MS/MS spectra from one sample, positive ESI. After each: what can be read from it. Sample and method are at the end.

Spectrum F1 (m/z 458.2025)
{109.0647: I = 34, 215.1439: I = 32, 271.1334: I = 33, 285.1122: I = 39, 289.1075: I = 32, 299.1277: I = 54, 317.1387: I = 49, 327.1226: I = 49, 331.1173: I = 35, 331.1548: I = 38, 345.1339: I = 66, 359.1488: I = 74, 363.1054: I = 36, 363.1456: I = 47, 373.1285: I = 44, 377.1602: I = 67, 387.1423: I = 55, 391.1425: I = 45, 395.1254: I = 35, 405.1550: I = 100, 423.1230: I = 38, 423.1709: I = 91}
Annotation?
Ion formula C21H32NO10+; adduct and structure open. Retention 5.1 min.
Peak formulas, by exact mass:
- 405.1550 C21H25O8+ (2 H2O + NH3 lost)
- 387.1423 C21H23O7+ (H9NO3 lost)
- 377.1602 C20H25O7+ (CH7NO3 lost)
- 373.1285 C20H21O7+ (CH11NO3 lost)
- 359.1488 C20H23O6+ (CH9NO4 lost)
- 345.1339 C19H21O6+
- 331.1548 C19H23O5+
- 331.1173 C18H19O6+
- 327.1226 C19H19O5+
- 317.1387 C18H21O5+
- 299.1277 C18H19O4+
- 215.1439 C15H19O+
- 109.0647 C7H9O+

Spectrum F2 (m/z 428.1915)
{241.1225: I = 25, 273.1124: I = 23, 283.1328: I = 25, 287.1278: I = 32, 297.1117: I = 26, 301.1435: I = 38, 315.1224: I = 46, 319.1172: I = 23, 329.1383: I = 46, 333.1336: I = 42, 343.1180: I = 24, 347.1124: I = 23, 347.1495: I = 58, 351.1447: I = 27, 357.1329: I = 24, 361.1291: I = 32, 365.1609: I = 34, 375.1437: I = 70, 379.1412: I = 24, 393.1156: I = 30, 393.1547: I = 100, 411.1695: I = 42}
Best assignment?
Ion C20H30NO9+, likely [M+NH4]+ of C20H26O9; structure open. Retention 5.1 min.
Peak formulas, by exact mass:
- 393.1547 C20H25O8+ (H2O + NH3 lost)
- 375.1437 C20H23O7+ (2 H2O + NH3 lost)
- 365.1609 C19H25O7+ (CH5NO2 lost)
- 361.1291 C19H21O7+ (CH9NO2 lost)
- 357.1329 C20H21O6+ (H9NO3 lost)
- 351.1447 C18H23O7+ (C2H7NO2 lost)
- 347.1495 C19H23O6+ (CH7NO3 lost)
- 347.1124 C18H19O7+ (C2H11NO2 lost)
- 343.1180 C19H19O6+ (CH11NO3 lost)
- 333.1336 C18H21O6+ (C2H9NO3 lost)
- 329.1383 C19H21O5+ (CH9NO4 lost)
- 319.1172 C17H19O6+
- 315.1224 C18H19O5+
- 301.1435 C18H21O4+
- 297.1117 C18H17O4+
- 287.1278 C17H19O4+
- 283.1328 C18H19O3+

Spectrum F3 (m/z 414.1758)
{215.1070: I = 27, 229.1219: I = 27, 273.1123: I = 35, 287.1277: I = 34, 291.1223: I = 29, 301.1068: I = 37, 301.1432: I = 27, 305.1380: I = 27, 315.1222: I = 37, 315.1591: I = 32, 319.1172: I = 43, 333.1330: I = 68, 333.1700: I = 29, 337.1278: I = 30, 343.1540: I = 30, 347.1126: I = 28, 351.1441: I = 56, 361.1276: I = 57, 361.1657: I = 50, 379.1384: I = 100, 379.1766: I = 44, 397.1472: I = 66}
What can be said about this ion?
Ion C19H28NO9+, likely [M+NH4]+ of C19H24O9; structure open. Retention 5.1 min.
Peak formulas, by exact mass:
- 379.1384 C19H23O8+ (H2O + NH3 lost)
- 361.1276 C19H21O7+ (2 H2O + NH3 lost)
- 351.1441 C18H23O7+ (CH5NO2 lost)
- 347.1126 C18H19O7+ (CH9NO2 lost)
- 337.1278 C17H21O7+ (C2H7NO2 lost)
- 333.1330 C18H21O6+ (CH7NO3 lost)
- 319.1172 C17H19O6+ (C2H9NO3 lost)
- 315.1222 C18H19O5+ (CH9NO4 lost)
- 305.1380 C17H21O5+
- 301.1432 C18H21O4+
- 301.1068 C17H17O5+
- 291.1223 C16H19O5+
- 287.1277 C17H19O4+
- 273.1123 C16H17O4+
- 229.1219 C15H17O2+
- 215.1070 C14H15O2+

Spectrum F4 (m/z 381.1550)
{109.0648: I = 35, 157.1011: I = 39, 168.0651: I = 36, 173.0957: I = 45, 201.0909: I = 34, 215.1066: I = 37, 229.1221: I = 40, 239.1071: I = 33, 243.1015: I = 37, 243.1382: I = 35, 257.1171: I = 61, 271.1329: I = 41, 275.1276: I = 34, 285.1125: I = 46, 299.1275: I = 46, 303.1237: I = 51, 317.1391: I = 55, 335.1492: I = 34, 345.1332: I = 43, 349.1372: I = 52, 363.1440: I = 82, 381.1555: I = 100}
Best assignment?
Ion formula C19H25O8+; adduct and structure open. Retention 5.1 min.
Peak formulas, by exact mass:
- 381.1555 C19H25O8+ (precursor)
- 363.1440 C19H23O7+ (H2O lost)
- 345.1332 C19H21O6+ (2 H2O lost)
- 335.1492 C18H23O6+ (CH2O2 lost)
- 317.1391 C18H21O5+ (CH2O2 + H2O lost)
- 303.1237 C17H19O5+ (C2H6O3 lost)
- 299.1275 C18H19O4+ (CH6O4 lost)
- 285.1125 C17H17O4+ (C2H8O4 lost)
- 275.1276 C16H19O4+
- 271.1329 C17H19O3+
- 257.1171 C16H17O3+
- 243.1382 C16H19O2+
- 243.1015 C15H15O3+
- 239.1071 C16H15O2+
- 229.1221 C15H17O2+
- 215.1066 C14H15O2+
- 201.0909 C13H13O2+
- 173.0957 C12H13O+
- 109.0648 C7H9O+

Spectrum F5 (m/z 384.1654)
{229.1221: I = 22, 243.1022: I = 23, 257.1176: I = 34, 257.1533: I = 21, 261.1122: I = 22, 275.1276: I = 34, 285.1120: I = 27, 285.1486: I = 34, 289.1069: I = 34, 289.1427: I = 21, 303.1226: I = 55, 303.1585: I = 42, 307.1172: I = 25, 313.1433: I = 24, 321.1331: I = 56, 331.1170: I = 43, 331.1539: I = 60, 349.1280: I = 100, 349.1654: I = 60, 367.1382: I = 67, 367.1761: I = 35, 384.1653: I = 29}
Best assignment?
Ion formula C18H26NO8+; adduct and structure open. Retention 5.1 min.
Peak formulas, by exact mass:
- 384.1653 C18H26NO8+ (precursor)
- 367.1382 C18H23O8+ (NH3 lost)
- 349.1280 C18H21O7+ (H2O + NH3 lost)
- 331.1170 C18H19O6+ (2 H2O + NH3 lost)
- 321.1331 C17H21O6+ (CH5NO2 lost)
- 307.1172 C16H19O6+ (C2H7NO2 lost)
- 303.1226 C17H19O5+ (CH7NO3 lost)
- 289.1427 C17H21O4+ (CH5NO4 lost)
- 289.1069 C16H17O5+ (C2H9NO3 lost)
- 285.1120 C17H17O4+ (CH9NO4 lost)
- 275.1276 C16H19O4+
- 261.1122 C15H17O4+
- 257.1533 C17H21O2+
- 257.1176 C16H17O3+
- 243.1022 C15H15O3+
- 229.1221 C15H17O2+

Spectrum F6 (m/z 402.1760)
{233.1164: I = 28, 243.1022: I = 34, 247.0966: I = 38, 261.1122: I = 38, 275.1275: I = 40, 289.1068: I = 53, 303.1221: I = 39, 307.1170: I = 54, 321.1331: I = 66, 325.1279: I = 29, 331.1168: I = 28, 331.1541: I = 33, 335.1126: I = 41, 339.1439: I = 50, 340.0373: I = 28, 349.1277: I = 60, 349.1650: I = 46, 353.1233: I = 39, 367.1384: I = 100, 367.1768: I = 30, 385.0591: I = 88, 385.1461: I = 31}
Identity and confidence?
Ion C18H28NO9+, likely [M+NH4]+ of C18H24O9; structure open. Retention 5.1 min.
Peak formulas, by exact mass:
- 367.1384 C18H23O8+ (H2O + NH3 lost)
- 353.1233 C17H21O8+ (CH7NO lost)
- 349.1277 C18H21O7+ (2 H2O + NH3 lost)
- 339.1439 C17H23O7+ (CH5NO2 lost)
- 335.1126 C17H19O7+ (CH9NO2 lost)
- 331.1168 C18H19O6+ (H9NO3 lost)
- 325.1279 C16H21O7+ (C2H7NO2 lost)
- 321.1331 C17H21O6+ (CH7NO3 lost)
- 307.1170 C16H19O6+ (C2H9NO3 lost)
- 303.1221 C17H19O5+ (CH9NO4 lost)
- 289.1068 C16H17O5+
- 275.1275 C16H19O4+
- 261.1122 C15H17O4+
- 243.1022 C15H15O3+
- 233.1164 C14H17O3+

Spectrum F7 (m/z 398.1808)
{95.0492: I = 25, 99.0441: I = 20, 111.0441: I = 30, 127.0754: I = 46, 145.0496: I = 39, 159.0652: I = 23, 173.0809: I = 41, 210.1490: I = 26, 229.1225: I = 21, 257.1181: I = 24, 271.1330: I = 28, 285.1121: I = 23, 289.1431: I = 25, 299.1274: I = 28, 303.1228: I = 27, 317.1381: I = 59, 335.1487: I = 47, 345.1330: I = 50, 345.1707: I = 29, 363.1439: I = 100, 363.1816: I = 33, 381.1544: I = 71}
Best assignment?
Ion formula C19H28NO8+; adduct and structure open. Retention 5.2 min.
Peak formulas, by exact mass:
- 381.1544 C19H25O8+ (NH3 lost)
- 363.1439 C19H23O7+ (H2O + NH3 lost)
- 345.1330 C19H21O6+ (2 H2O + NH3 lost)
- 335.1487 C18H23O6+ (CH5NO2 lost)
- 317.1381 C18H21O5+ (CH7NO3 lost)
- 303.1228 C17H19O5+ (C2H9NO3 lost)
- 299.1274 C18H19O4+ (CH9NO4 lost)
- 289.1431 C17H21O4+
- 285.1121 C17H17O4+
- 271.1330 C17H19O3+
- 257.1181 C16H17O3+
- 229.1225 C15H17O2+
- 210.1490 C12H20NO2+
- 173.0809 C8H13O4+
- 159.0652 C7H11O4+
- 145.0496 C6H9O4+
- 127.0754 C7H11O2+
- 111.0441 C6H7O2+
- 99.0441 C5H7O2+
- 95.0492 C6H7O+

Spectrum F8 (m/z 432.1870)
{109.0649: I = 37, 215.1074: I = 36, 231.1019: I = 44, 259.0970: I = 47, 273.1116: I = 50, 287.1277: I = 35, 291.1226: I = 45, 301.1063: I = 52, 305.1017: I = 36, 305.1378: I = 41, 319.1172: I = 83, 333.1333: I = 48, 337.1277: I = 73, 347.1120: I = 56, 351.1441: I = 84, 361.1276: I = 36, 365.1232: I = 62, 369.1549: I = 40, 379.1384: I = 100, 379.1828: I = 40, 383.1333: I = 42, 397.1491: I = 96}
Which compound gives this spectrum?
Ion formula C19H30NO10+; adduct and structure open. Retention 5.2 min.
Peak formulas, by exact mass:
- 397.1491 C19H25O9+ (H2O + NH3 lost)
- 383.1333 C18H23O9+ (CH7NO lost)
- 379.1384 C19H23O8+ (2 H2O + NH3 lost)
- 369.1549 C18H25O8+ (CH5NO2 lost)
- 365.1232 C18H21O8+ (CH9NO2 lost)
- 361.1276 C19H21O7+ (H9NO3 lost)
- 351.1441 C18H23O7+ (CH7NO3 lost)
- 347.1120 C18H19O7+ (CH11NO3 lost)
- 337.1277 C17H21O7+ (C2H9NO3 lost)
- 333.1333 C18H21O6+ (CH9NO4 lost)
- 319.1172 C17H19O6+
- 305.1378 C17H21O5+
- 305.1017 C16H17O6+
- 301.1063 C17H17O5+
- 291.1226 C16H19O5+
- 287.1277 C17H19O4+
- 273.1116 C16H17O4+
- 231.1019 C14H15O3+
- 215.1074 C14H15O2+
- 109.0649 C7H9O+

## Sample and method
Source given for the study: environmental samples
MS platform: Q Exactive
Study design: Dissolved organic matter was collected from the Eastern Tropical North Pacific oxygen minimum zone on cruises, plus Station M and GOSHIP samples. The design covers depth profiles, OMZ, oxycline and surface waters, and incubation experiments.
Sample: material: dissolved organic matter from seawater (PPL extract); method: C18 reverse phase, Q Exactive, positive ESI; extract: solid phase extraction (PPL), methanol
Project: Lab ETNP 2017 and 2018
